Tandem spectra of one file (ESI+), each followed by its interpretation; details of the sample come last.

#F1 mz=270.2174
86.096 0.02
98.060 0.11 = C5H8NO+ loss of C9H20N2O
105.970 0.02
118.837 0.02
126.092 0.08 = C7H12NO+ loss of C7H16N2O
140.107 0.12 = C8H14NO+ loss of C6H14N2O
167.118 0.08 = C9H15N2O+ loss of C5H13NO
168.102 0.28 = C9H14NO2+ loss of C5H14N2
176.906 0.02
184.113 0.02
191.155 0.02
207.150 0.17 = C12H19N2O+ loss of C2H9NO
225.160 1.00 = C12H21N2O2+ loss of C2H7N
270.218 0.85 = C14H28N3O2+ (precursor)
Assignment: Likely formula C14H27N3O2 ([M+H]+, ion C14H28N3O2+). Confidence 0.90. Retention 14.4 min.

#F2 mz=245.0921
118.065 0.02
130.065 0.07 = C9H8N+ loss of C4H5NO3
132.081 0.33 = C9H10N+ loss of C4H3NO3
142.065 0.04
156.081 0.05 = C11H10N+ loss of C2H3NO3
157.075 0.06
158.061 0.04
158.084 0.05
159.092 1.00 = C10H11N2+ loss of C3H2O3
160.076 0.08 = C10H10NO+ loss of C3H3NO2
170.060 0.04 = C11H8NO+ loss of C2H5NO2
172.076 0.02
184.076 0.19 = C12H10NO+ loss of CH3NO2
185.071 0.44 = C11H9N2O+ loss of C2H4O2
199.087 0.04
200.071 0.07 = C12H10NO2+ loss of CH3NO
201.102 0.13 = C12H13N2O+ loss of CO2
209.071 0.02
227.082 0.41 = C13H11N2O2+ loss of H2O
245.092 0.21 = C13H13N2O3+ (precursor)
Assignment: Composition C13H13N2O3+; not identified further. Confidence 1.00. Retention 14.5 min.

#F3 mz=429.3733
85.101 0.05 = C6H13+
137.095 0.05
147.975 0.05
149.097 0.09 = C10H13O+
163.112 0.18 = C11H15O+
165.092 1.00 = C10H13O2+
177.091 0.10 = C11H13O2+
179.106 0.05 = C11H15O2+
191.106 0.06
205.125 0.05
324.300 0.05
339.218 0.05
350.321 0.05
429.372 0.35 = C29H49O2+ (precursor)
Assignment: Composition C29H49O2+; not identified further. Class: Prenol lipids. Confidence 0.98. Retention 14.6 min.
Chance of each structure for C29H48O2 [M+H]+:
  Cc1c(C)c2c(c(C)c1O)CCC(C)(C=CCC(C)CCCC(C)CCCC(C)C)O2 (0.26)
  something else (0.74)

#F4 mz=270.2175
86.097 0.03
98.060 0.14 = C5H8NO+ loss of C9H20N2O
126.092 0.07 = C7H12NO+ loss of C7H16N2O
131.152 0.03
140.107 0.06 = C8H14NO+ loss of C6H14N2O
168.102 0.35 = C9H14NO2+ loss of C5H14N2
179.118 0.03
207.149 0.18 = C12H19N2O+ loss of C2H9NO
225.160 1.00 = C12H21N2O2+ loss of C2H7N
270.218 0.99 = C14H28N3O2+ (precursor)
Assignment: Likely formula C14H27N3O2 ([M+H]+, ion C14H28N3O2+). Confidence 0.90. Retention 14.8 min.

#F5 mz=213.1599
101.856 0.03
112.076 0.14 = C6H10NO+ loss of C5H11NO
140.071 0.05 = C7H10NO2+ loss of C4H11N
140.107 0.04
168.102 1.00 = C9H14NO2+ loss of C2H7N
213.160 0.40 = C11H21N2O2+ (precursor)
Assignment: Likely formula C11H20N2O2 ([M+H]+, ion C11H21N2O2+). Confidence 0.98. Retention 15.0 min.

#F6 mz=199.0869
74.097 0.15
93.071 0.03
130.065 0.32 = C9H8N+ loss of C3H3NO
149.854 0.04
154.087 0.12
157.077 1.00 = C10H9N2+ loss of C2H2O
158.061 0.22 = C10H8NO+ loss of C2H3N
199.086 0.22 = C12H11N2O+ (precursor)
Assignment: Composition C12H11N2O+; not identified further. Confidence 0.99. Retention 15.1 min.
Chance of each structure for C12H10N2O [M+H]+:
  Pimprinine, Cc1ncc(-c2c[nH]c3ccccc23)o1 (0.34)
  something else (0.66)

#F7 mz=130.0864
73.029 0.04 = C3H5O2+ loss of C3H7N
74.097 0.22 = C4H12N+ loss of C2O2
82.929 0.02
84.045 0.23 = C4H6NO+ loss of C2H6O
84.081 0.50 = C5H10N+ loss of CH2O2
87.044 0.84 = C4H7O2+ loss of C2H5N
96.904 0.02
103.054 0.18
112.076 1.00 = C6H10NO+ loss of H2O
130.086 0.36 = C6H12NO2+ (precursor)
Assignment: Likely formula C6H11NO2 ([M+H]+, ion C6H12NO2+). Confidence 0.93. Retention 15.2 min.

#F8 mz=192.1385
91.054 0.05 = C7H7+ loss of C5H11NO
105.070 0.58 = C8H9+ loss of C4H9NO
120.081 0.18 = C8H10N+ loss of C4H8O
133.065 0.74 = C9H9O+ loss of C3H9N
146.097 0.43 = C10H12N+ loss of C2H6O
169.974 0.04
192.138 1.00 = C12H18NO+ (precursor)
Assignment: Likely formula C12H17NO ([M+H]+, ion C12H18NO+). Confidence 0.78. Retention 15.3 min.

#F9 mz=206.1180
85.107 0.06
91.054 0.06 = C7H7+ loss of C5H9NO2
119.049 0.35 = C8H7O+ loss of C4H9NO
120.081 0.08 = C8H10N+ loss of C4H6O2
123.044 0.06 = C7H7O2+ loss of C5H9N
144.997 0.05
147.081 0.12 = C10H11O+ loss of C2H5NO
206.118 1.00 = C12H16NO2+ (precursor)
Assignment: Composition C12H16NO2+; not identified further. Confidence 0.99. Retention 15.3 min.

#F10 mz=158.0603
70.066 0.02
86.097 0.07
92.005 0.02
100.076 0.02
102.055 0.02
103.055 0.03
112.076 0.09
112.112 0.20
113.079 0.02
130.065 1.00 = C9H8N+ loss of CO
131.049 0.02
143.101 0.02
158.060 0.34 = C10H8NO+ (precursor)
Assignment: Composition C10H8NO+; not identified further. Confidence 0.98. Retention 15.4 min.
Chance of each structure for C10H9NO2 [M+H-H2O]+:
  Indole-3-acetic acid, O=C(O)Cc1c[nH]c2ccccc12 (0.30)
  something else (0.70)

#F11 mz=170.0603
72.937 0.02
84.045 0.03
86.060 0.01
87.044 0.01
90.948 0.04
96.044 0.01
96.081 0.02
108.045 0.01
108.958 0.03
110.060 0.02
113.964 0.04
114.055 0.02
115.054 0.31 = C9H7+ loss of C2HNO
116.050 0.01 = C8H6N+ loss of C3H2O
119.957 0.01
124.076 0.06
128.071 0.05
128.144 0.01
131.974 0.03
134.060 0.02
140.050 0.04 = C10H6N+ loss of CH2O
142.065 0.32 = C10H8N+ loss of CO
142.086 0.03
142.123 0.01
146.961 0.01
152.071 0.07
160.076 0.01
170.060 1.00 = C11H8NO+ (precursor)
Assignment: Composition C11H8NO+; not identified further. Confidence 1.00. Retention 15.6 min.

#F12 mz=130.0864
78.997 0.01
84.045 1.00 = C4H6NO+ loss of C2H6O
84.081 0.04 = C5H10N+ loss of CH2O2
87.004 0.02
87.044 0.03
88.953 0.01
97.008 0.13
112.076 0.04
120.024 0.03
130.086 0.07 = C6H12NO2+ (precursor)
Assignment: Composition C6H12NO2+; not identified further. Confidence 1.00. Retention 15.7 min.

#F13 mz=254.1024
80.050 0.09 = C5H6N+ loss of C7H10O5
81.034 0.53 = C5H5O+ loss of C7H11NO4
94.065 0.08 = C6H8N+ loss of C6H8O5
97.028 0.17 = C5H5O2+ loss of C7H11NO3
108.044 0.13 = C6H6NO+ loss of C6H10O4
110.060 0.13 = C6H8NO+ loss of C6H8O4
122.060 0.10 = C7H8NO+ loss of C5H8O4
134.060 0.13 = C8H8NO+ loss of C4H8O4
146.060 0.18 = C9H8NO+ loss of C3H8O4
148.076 0.10 = C9H10NO+ loss of C3H6O4
158.997 0.27
160.076 0.10 = C10H10NO+ loss of C2H6O4
162.055 0.13 = C9H8NO2+ loss of C3H8O3
162.092 0.08 = C10H12NO+ loss of C2H4O4
164.071 0.16 = C9H10NO2+ loss of C3H6O3
172.076 0.10 = C11H10NO+ loss of CH6O4
176.071 0.20 = C10H10NO2+ loss of C2H6O3
186.992 0.31
188.071 0.45 = C11H10NO2+ loss of CH6O3
190.086 0.19 = C11H12NO2+ loss of CH2O2 + H2O
205.003 0.33
206.081 0.33 = C11H12NO3+ loss of CH4O2
208.098 0.14
218.081 0.23 = C12H12NO3+ loss of 2 H2O
230.981 0.24
236.092 0.28 = C12H14NO4+ loss of H2O
248.992 0.27
254.102 1.00 = C12H16NO5+ (precursor)
Assignment: Composition C12H16NO5+; not identified further. Confidence 0.99. Retention 15.8 min.
Chance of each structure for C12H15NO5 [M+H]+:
  O=Cc1ccc2n1CC1(CC(O)C(CO)O1)OC2 (0.15)
  O=Cc1ccc2n1CC1(CC(O)C(O)CO1)OC2 (0.15)
  O=Cc1ccc2n1CC1(CC2)OC(O)C(CO)O1 (0.05)
  something else (0.65)

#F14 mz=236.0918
80.050 0.10 = C5H6N+ loss of C7H8O4
81.034 0.08 = C5H5O+ loss of C7H9NO3
83.049 0.06 = C5H7O+ loss of C7H7NO3
106.065 0.10 = C7H8N+ loss of C5H6O4
108.045 0.17 = C6H6NO+ loss of C6H8O3
118.065 0.05 = C8H8N+ loss of C4H6O4
120.081 0.05 = C8H10N+ loss of C4H4O4
122.061 0.08 = C7H8NO+ loss of C5H6O3
134.060 0.46 = C8H8NO+ loss of C4H6O3
144.081 0.12 = C10H10N+ loss of C2H4O4
146.060 0.14 = C9H8NO+ loss of C3H6O3
148.076 0.12 = C9H10NO+ loss of C3H4O3
160.076 0.09 = C10H10NO+ loss of C2H4O3
162.055 0.22 = C9H8NO2+ loss of C3H6O2
162.091 0.12 = C10H12NO+ loss of C2H2O3
164.071 0.06 = C9H10NO2+ loss of C3H4O2
172.076 0.30 = C11H10NO+ loss of CH2O2 + H2O
176.071 0.15 = C10H10NO2+ loss of C2H4O2
186.992 0.06
188.071 0.06 = C11H10NO2+ loss of CH4O2
190.087 0.27 = C11H12NO2+ loss of CH2O2
194.082 0.06 = C10H12NO3+ loss of C2H2O
200.071 0.12 = C12H10NO2+ loss of 2 H2O
205.002 0.07
208.097 0.43 = C11H14NO3+ loss of CO
218.082 0.32 = C12H12NO3+ loss of H2O
230.982 0.07
236.092 1.00 = C12H14NO4+ (precursor)
Assignment: Composition C12H14NO4+; not identified further. Confidence 0.99. Retention 16.0 min.

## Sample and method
Source: Solanum lycopersicum
Instrument: Q Exactive
Study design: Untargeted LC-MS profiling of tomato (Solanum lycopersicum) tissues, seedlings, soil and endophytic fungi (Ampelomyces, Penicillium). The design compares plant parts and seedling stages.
Material: Locular Tissue
Method: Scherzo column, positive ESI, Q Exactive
Extract: methanol-water (1:1)
Data set: Tomato Endophyte Positive Mode
Tags: Tomato, Endophyte
MassIVE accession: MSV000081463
